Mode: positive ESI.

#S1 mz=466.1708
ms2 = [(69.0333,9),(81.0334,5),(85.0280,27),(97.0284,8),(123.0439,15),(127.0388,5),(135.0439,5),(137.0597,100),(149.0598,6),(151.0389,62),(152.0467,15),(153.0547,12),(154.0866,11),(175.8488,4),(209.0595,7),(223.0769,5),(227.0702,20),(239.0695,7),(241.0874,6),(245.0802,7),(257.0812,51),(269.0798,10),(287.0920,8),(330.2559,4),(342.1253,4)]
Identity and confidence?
Ion formula probably C22H28NO10+. RT 2.0 min.
Annotated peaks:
- 287.0920 C16H15O5+ (loss of C6H13NO5)
- 269.0798 C16H13O4+ (loss of C6H15NO6)
- 257.0812 C15H13O4+
- 245.0802 C14H13O4+
- 239.0695 C15H11O3+
- 227.0702 C14H11O3+
- 209.0595 C14H9O2+
- 154.0866 C8H12NO2+
- 153.0547 C8H9O3+
- 152.0467 C8H8O3+•
- 151.0389 C8H7O3+
- 149.0598 C9H9O2+
- 137.0597 C8H9O2+
- 135.0439 C8H7O2+
- 127.0388 C6H7O3+
- 123.0439 C7H7O2+
- 97.0284 C5H5O2+
- 85.0280 C4H5O2+
- 81.0334 C5H5O+
- 69.0333 C4H5O+

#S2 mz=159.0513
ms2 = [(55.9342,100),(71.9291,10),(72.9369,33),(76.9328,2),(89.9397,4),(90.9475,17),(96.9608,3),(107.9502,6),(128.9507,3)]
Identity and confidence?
Unassigned. RT 2.0 min.

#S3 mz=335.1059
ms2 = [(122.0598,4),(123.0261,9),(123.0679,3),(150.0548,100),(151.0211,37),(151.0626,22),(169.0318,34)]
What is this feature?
Ion formula probably C16H19N2O4S+. RT 2.0 min.
Annotated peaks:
- 169.0318 C8H9O2S+ (loss of C8H10N2O2)
- 151.0626 C8H9NO2+•
- 151.0211 C8H7OS+ (loss of C8H12N2O3)
- 150.0548 C8H8NO2+ (loss of C8H11NO2S)
- 123.0261 C7H7S+

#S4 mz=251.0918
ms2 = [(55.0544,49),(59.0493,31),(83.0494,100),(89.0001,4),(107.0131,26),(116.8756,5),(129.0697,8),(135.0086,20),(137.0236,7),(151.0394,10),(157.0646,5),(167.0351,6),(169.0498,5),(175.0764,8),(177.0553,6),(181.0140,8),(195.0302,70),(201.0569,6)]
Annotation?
Likely formula C13H14O5 ([M+H]+, ion C13H15O5+). RT 2.0 min.
Annotated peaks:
- 177.0553 C10H9O3+ (loss of C3H6O2)
- 169.0498 C8H9O4+ (loss of C5H6O)
- 157.0646 C11H9O+ (loss of C2H6O4)
- 151.0394 C8H7O3+ (loss of C5H8O2)
- 137.0236 C7H5O3+ (loss of C6H10O2)
- 129.0697 C10H9+ (loss of C3H6O5)
- 83.0494 C5H7O+ (loss of C8H8O4)
- 59.0493 C3H7O+ (loss of C10H8O4)
- 55.0544 C4H7+ (loss of C9H8O5)
Candidates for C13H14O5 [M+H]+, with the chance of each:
- Cyclolanceaefolic acid methyl ester, COC(=O)c1cc(O)c2c(c1)C(=O)CC(C)(C)O2 (0.17)
- lanceaefolic acid methyl ester, COC(=O)c1cc(O)c(O)c(C(=O)C=C(C)C)c1 (0.09)
- COC(=O)c1cc(O)cc2c1C(=O)CC(C)(C)O2 (0.08)
- something else (0.66)

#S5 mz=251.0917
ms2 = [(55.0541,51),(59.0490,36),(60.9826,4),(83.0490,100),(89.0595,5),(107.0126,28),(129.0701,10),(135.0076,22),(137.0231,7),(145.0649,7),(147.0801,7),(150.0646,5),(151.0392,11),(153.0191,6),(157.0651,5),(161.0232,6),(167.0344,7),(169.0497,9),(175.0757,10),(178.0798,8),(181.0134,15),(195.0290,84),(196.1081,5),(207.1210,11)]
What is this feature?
Likely formula C13H14O5 ([M+H]+, ion C13H15O5+). RT 2.1 min.
Annotated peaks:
- 195.0290 C9H7O5+ (loss of C4H8)
- 181.0134 C8H5O5+ (loss of C5H10)
- 175.0757 C11H11O2+ (loss of C2H4O3)
- 169.0497 C8H9O4+ (loss of C5H6O)
- 167.0344 C8H7O4+ (loss of C5H8O)
- 161.0232 C9H5O3+ (loss of C4H10O2)
- 157.0651 C11H9O+ (loss of C2H6O4)
- 151.0392 C8H7O3+ (loss of C5H8O2)
- 147.0801 C10H11O+ (loss of C3H4O4)
- 145.0649 C10H9O+ (loss of C3H6O4)
- 137.0231 C7H5O3+ (loss of C6H10O2)
- 129.0701 C10H9+ (loss of C3H6O5)
- 89.0595 C4H9O2+ (loss of C9H6O3)
- 83.0490 C5H7O+ (loss of C8H8O4)
- 59.0490 C3H7O+ (loss of C10H8O4)
- 55.0541 C4H7+ (loss of C9H8O5)
Candidates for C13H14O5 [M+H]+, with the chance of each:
- Cyclolanceaefolic acid methyl ester, COC(=O)c1cc(O)c2c(c1)C(=O)CC(C)(C)O2 (0.17)
- lanceaefolic acid methyl ester, COC(=O)c1cc(O)c(O)c(C(=O)C=C(C)C)c1 (0.09)
- COC(=O)c1cc(O)cc2c1C(=O)CC(C)(C)O2 (0.08)
- something else (0.66)

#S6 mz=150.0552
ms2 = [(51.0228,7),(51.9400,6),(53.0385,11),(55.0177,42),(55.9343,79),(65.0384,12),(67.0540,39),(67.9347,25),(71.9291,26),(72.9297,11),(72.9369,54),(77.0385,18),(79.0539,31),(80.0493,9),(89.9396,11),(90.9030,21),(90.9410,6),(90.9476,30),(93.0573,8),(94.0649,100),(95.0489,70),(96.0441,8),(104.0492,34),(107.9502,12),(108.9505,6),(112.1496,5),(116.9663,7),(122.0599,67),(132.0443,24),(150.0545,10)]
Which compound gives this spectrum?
Ion formula C8H8NO2+; adduct and structure open. RT 2.1 min.
Annotated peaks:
- 150.0545 C8H8NO2+ precursor
- 132.0443 C8H6NO+ (loss of H2O)
- 122.0599 C7H8NO+ (loss of CO)
- 104.0492 C7H6N+ (loss of CH2O2)
- 96.0441 C5H6NO+ (loss of C3H2O)
- 95.0489 C6H7O+ (loss of C2HNO)
- 94.0649 C6H8N+ (loss of C2O2)
- 80.0493 C5H6N+ (loss of C3H2O2)
- 79.0539 C6H7+ (loss of C2HNO2)
- 77.0385 C6H5+ (loss of C2H3NO2)
- 67.0540 C5H7+ (loss of C3HNO2)
- 65.0384 C5H5+ (loss of C3H3NO2)
- 55.0177 C3H3O+ (loss of C5H5NO)
- 53.0385 C4H5+ (loss of C4H3NO2)
- 51.0228 C4H3+ (loss of C4H5NO2)

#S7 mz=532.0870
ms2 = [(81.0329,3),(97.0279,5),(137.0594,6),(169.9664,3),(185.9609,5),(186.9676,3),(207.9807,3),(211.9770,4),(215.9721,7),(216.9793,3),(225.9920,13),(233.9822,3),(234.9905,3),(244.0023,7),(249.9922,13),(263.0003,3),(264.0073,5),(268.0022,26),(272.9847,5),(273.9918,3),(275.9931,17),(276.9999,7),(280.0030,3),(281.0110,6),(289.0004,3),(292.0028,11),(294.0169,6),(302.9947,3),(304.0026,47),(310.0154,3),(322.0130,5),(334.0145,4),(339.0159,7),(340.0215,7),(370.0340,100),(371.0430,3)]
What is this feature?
Not annotated. RT 2.2 min.

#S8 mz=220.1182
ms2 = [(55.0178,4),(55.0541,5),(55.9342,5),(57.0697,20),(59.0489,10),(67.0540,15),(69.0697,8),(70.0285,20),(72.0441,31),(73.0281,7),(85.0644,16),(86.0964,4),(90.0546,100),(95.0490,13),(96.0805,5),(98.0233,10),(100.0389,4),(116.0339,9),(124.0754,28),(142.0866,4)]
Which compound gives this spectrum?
[M+H]+, C9H17NO5, CC(C)(CO)C(O)C(=O)NCCC(=O)O, pantothenic acid [level 2]. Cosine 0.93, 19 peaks. RT 2.3 min.
Annotated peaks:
- 142.0866 C7H12NO2+ (loss of C2H6O3)
- 124.0754 C7H10NO+ (loss of C2H8O4)
- 116.0339 C4H6NO3+ (loss of C5H12O2)
- 100.0389 C4H6NO2+ (loss of C5H12O3)
- 98.0233 C4H4NO2+ (loss of C5H14O3)
- 96.0805 C6H10N+ (loss of C3H8O5)
- 95.0490 C6H7O+ (loss of C3H11NO4)
- 90.0546 C3H8NO2+ (loss of C6H10O3)
- 86.0964 C5H12N+ (loss of C4H6O5)
- 85.0644 C5H9O+ (loss of C4H9NO4)
- 73.0281 C3H5O2+ (loss of C6H13NO3)
- 72.0441 C3H6NO+ (loss of C6H12O4)
- 70.0285 C3H4NO+ (loss of C6H14O4)
- 69.0697 C5H9+ (loss of C4H9NO5)
- 67.0540 C5H7+ (loss of C4H11NO5)
- 59.0489 C3H7O+ (loss of C6H11NO4)
- 57.0697 C4H9+ (loss of C5H9NO5)
- 55.0541 C4H7+ (loss of C5H11NO5)
- 55.0178 C3H3O+ (loss of C6H15NO4)

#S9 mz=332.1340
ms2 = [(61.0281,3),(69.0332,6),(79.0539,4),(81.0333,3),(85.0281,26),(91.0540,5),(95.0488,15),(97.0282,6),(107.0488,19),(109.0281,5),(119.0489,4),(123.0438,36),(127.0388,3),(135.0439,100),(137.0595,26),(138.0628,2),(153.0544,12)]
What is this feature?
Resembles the [M+NH4]+ spectrum of 3-[4-[(2S,3R,4S,5S,6R)-3,4,5-trihydroxy-6-(hydroxymethyl)oxan-2-yl]oxyphenyl]prop-2-enoic acid (O=C(O)C=Cc1ccc(OC2OC(CO)C(O)C(O)C2O)cc1, m/z 344.1340); the precursor differs by -C. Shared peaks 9, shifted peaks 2. So [M+NH4]+ of C14H18O8. Treat the relationship as a lead only. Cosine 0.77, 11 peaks. RT 2.3 min.
Annotated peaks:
- 135.0439 C8H7O2+ (loss of C6H15NO6)
- 127.0388 C6H7O3+
- 123.0438 C7H7O2+
- 119.0489 C8H7O+
- 109.0281 C6H5O2+
- 107.0488 C7H7O+
- 97.0282 C5H5O2+
- 95.0488 C6H7O+
- 91.0540 C7H7+
- 85.0281 C4H5O2+
- 81.0333 C5H5O+
- 79.0539 C6H7+
- 69.0332 C4H5O+
- 61.0281 C2H5O2+

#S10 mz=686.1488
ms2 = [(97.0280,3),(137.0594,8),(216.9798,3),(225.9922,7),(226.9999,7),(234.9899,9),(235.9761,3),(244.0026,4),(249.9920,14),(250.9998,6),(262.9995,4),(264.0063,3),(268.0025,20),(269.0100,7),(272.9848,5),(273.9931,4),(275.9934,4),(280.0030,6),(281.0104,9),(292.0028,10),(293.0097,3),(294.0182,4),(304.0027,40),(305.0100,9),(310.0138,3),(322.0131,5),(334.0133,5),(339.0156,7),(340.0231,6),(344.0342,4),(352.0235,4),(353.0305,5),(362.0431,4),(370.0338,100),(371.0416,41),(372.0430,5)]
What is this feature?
Not annotated. RT 2.4 min.

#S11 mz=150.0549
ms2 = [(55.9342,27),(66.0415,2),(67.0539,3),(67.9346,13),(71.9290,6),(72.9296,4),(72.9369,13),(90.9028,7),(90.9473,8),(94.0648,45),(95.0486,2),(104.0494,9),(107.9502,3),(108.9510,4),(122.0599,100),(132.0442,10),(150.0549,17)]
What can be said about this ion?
Ion formula C8H8NO2+; adduct and structure open. RT 2.5 min.
Annotated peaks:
- 150.0549 C8H8NO2+ precursor
- 132.0442 C8H6NO+ (loss of H2O)
- 122.0599 C7H8NO+ (loss of CO)
- 104.0494 C7H6N+ (loss of CH2O2)
- 94.0648 C6H8N+ (loss of C2O2)

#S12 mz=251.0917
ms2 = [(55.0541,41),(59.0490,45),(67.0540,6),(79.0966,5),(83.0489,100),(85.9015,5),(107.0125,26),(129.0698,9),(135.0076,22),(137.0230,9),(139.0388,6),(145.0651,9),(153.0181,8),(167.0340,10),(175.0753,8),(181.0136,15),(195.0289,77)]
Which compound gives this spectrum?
Likely formula C13H14O5 ([M+H]+, ion C13H15O5+). RT 2.6 min.
Annotated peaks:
- 195.0289 C9H7O5+ (loss of C4H8)
- 181.0136 C8H5O5+ (loss of C5H10)
- 175.0753 C11H11O2+ (loss of C2H4O3)
- 167.0340 C8H7O4+ (loss of C5H8O)
- 153.0181 C7H5O4+ (loss of C6H10O)
- 145.0651 C10H9O+ (loss of C3H6O4)
- 139.0388 C7H7O3+ (loss of C6H8O2)
- 137.0230 C7H5O3+ (loss of C6H10O2)
- 129.0698 C10H9+ (loss of C3H6O5)
- 83.0489 C5H7O+ (loss of C8H8O4)
- 67.0540 C5H7+ (loss of C8H8O5)
- 59.0490 C3H7O+ (loss of C10H8O4)
- 55.0541 C4H7+ (loss of C9H8O5)
Candidates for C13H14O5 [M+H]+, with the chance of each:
- Cyclolanceaefolic acid methyl ester, COC(=O)c1cc(O)c2c(c1)C(=O)CC(C)(C)O2 (0.17)
- lanceaefolic acid methyl ester, COC(=O)c1cc(O)c(O)c(C(=O)C=C(C)C)c1 (0.09)
- COC(=O)c1cc(O)cc2c1C(=O)CC(C)(C)O2 (0.08)
- something else (0.66)

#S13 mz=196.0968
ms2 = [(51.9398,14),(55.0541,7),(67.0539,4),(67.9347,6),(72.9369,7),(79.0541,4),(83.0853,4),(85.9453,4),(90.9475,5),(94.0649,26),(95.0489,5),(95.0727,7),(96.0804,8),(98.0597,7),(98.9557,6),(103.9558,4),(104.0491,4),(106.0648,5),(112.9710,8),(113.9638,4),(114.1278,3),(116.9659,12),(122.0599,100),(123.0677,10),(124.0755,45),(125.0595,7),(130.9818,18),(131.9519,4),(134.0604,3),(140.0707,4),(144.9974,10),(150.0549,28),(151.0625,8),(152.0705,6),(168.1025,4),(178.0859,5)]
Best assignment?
Ion formula C10H14NO3+; adduct and structure open. RT 2.6 min.
Annotated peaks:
- 178.0859 C10H12NO2+ (loss of H2O)
- 152.0705 C8H10NO2+ (loss of C2H4O)
- 150.0549 C8H8NO2+ (loss of C2H6O)
- 140.0707 C7H10NO2+ (loss of C3H4O)
- 125.0595 C7H9O2+ (loss of C3H5NO)
- 124.0755 C7H10NO+ (loss of C3H4O2)
- 122.0599 C7H8NO+ (loss of C3H6O2)
- 106.0648 C7H8N+ (loss of C3H6O3)
- 98.0597 C5H8NO+ (loss of C5H6O2)
- 96.0804 C6H10N+ (loss of C4H4O3)
- 95.0489 C6H7O+ (loss of C4H7NO2)
- 94.0649 C6H8N+ (loss of C4H6O3)
- 83.0853 C6H11+ (loss of C4H3NO3)
- 79.0541 C6H7+ (loss of C4H7NO3)
- 55.0541 C4H7+ (loss of C6H7NO3)
Candidates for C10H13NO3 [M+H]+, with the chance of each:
- 1-ethoxy-6-methyl-1,3-dihydrofuro[3,4-c]pyridin-7-ol, CCOC1OCc2cnc(C)c(O)c21 (0.10)
- something else (0.90)

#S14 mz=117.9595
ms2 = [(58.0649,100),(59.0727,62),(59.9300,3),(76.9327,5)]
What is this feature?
Not annotated. RT 2.6 min.

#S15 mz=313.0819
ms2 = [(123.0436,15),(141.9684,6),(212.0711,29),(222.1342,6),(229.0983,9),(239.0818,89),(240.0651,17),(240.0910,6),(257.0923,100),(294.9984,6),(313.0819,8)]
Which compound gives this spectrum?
Likely formula C16H12N2O5 ([M+H]+, ion C16H13N2O5+). RT 2.7 min.
Annotated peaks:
- 313.0819 C16H13N2O5+ precursor
- 257.0923 C14H13N2O3+ (loss of C2O2)
- 240.0651 C14H10NO3+ (loss of C2H3NO2)
- 239.0818 C14H11N2O2+ (loss of C2H2O3)
- 212.0711 C13H10NO2+ (loss of C3H3NO3)
- 123.0436 C7H7O2+ (loss of C9H6N2O3)

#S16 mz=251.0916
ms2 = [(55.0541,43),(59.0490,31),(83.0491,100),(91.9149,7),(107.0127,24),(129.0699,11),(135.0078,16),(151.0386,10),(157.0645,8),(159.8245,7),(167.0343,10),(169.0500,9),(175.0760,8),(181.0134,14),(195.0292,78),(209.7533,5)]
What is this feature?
Likely formula C13H14O5 ([M+H]+, ion C13H15O5+). RT 2.8 min.
Annotated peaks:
- 195.0292 C9H7O5+ (loss of C4H8)
- 181.0134 C8H5O5+ (loss of C5H10)
- 175.0760 C11H11O2+ (loss of C2H4O3)
- 169.0500 C8H9O4+ (loss of C5H6O)
- 167.0343 C8H7O4+ (loss of C5H8O)
- 157.0645 C11H9O+ (loss of C2H6O4)
- 151.0386 C8H7O3+ (loss of C5H8O2)
- 129.0699 C10H9+ (loss of C3H6O5)
- 83.0491 C5H7O+ (loss of C8H8O4)
- 59.0490 C3H7O+ (loss of C10H8O4)
- 55.0541 C4H7+ (loss of C9H8O5)
Candidates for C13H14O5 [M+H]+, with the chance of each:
- Cyclolanceaefolic acid methyl ester, COC(=O)c1cc(O)c2c(c1)C(=O)CC(C)(C)O2 (0.17)
- lanceaefolic acid methyl ester, COC(=O)c1cc(O)c(O)c(C(=O)C=C(C)C)c1 (0.09)
- COC(=O)c1cc(O)cc2c1C(=O)CC(C)(C)O2 (0.08)
- something else (0.66)

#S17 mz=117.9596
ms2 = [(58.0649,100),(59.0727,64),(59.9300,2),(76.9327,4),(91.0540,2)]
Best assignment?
No confident match or formula. RT 2.8 min.

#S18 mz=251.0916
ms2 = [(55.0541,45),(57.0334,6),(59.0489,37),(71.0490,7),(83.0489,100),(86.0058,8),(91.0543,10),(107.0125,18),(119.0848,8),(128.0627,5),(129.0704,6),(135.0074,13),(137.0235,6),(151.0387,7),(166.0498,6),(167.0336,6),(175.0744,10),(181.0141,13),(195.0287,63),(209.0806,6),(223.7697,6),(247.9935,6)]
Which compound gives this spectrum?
Likely formula C13H14O5 ([M+H]+, ion C13H15O5+). RT 2.9 min.
Annotated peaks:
- 209.0806 C11H13O4+ (loss of C2H2O)
- 195.0287 C9H7O5+ (loss of C4H8)
- 175.0744 C11H11O2+ (loss of C2H4O3)
- 167.0336 C8H7O4+ (loss of C5H8O)
- 151.0387 C8H7O3+ (loss of C5H8O2)
- 137.0235 C7H5O3+ (loss of C6H10O2)
- 129.0704 C10H9+ (loss of C3H6O5)
- 119.0848 C9H11+ (loss of C4H4O5)
- 91.0543 C7H7+ (loss of C6H8O5)
- 83.0489 C5H7O+ (loss of C8H8O4)
- 71.0490 C4H7O+ (loss of C9H8O4)
- 59.0489 C3H7O+ (loss of C10H8O4)
- 57.0334 C3H5O+ (loss of C10H10O4)
- 55.0541 C4H7+ (loss of C9H8O5)
Candidates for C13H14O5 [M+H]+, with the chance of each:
- Cyclolanceaefolic acid methyl ester, COC(=O)c1cc(O)c2c(c1)C(=O)CC(C)(C)O2 (0.17)
- lanceaefolic acid methyl ester, COC(=O)c1cc(O)c(O)c(C(=O)C=C(C)C)c1 (0.09)
- COC(=O)c1cc(O)cc2c1C(=O)CC(C)(C)O2 (0.08)
- something else (0.66)

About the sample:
Organism or sample type: Piper
MS platform: Orbitrap ID-X
Preparation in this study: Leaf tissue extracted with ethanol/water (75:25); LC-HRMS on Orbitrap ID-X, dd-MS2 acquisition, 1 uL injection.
Material: leaf
Method: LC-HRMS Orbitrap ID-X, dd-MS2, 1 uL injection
Extract: ethanol/water 75:25
Dataset: Piper Plants LC-HRMS Screening
Accession: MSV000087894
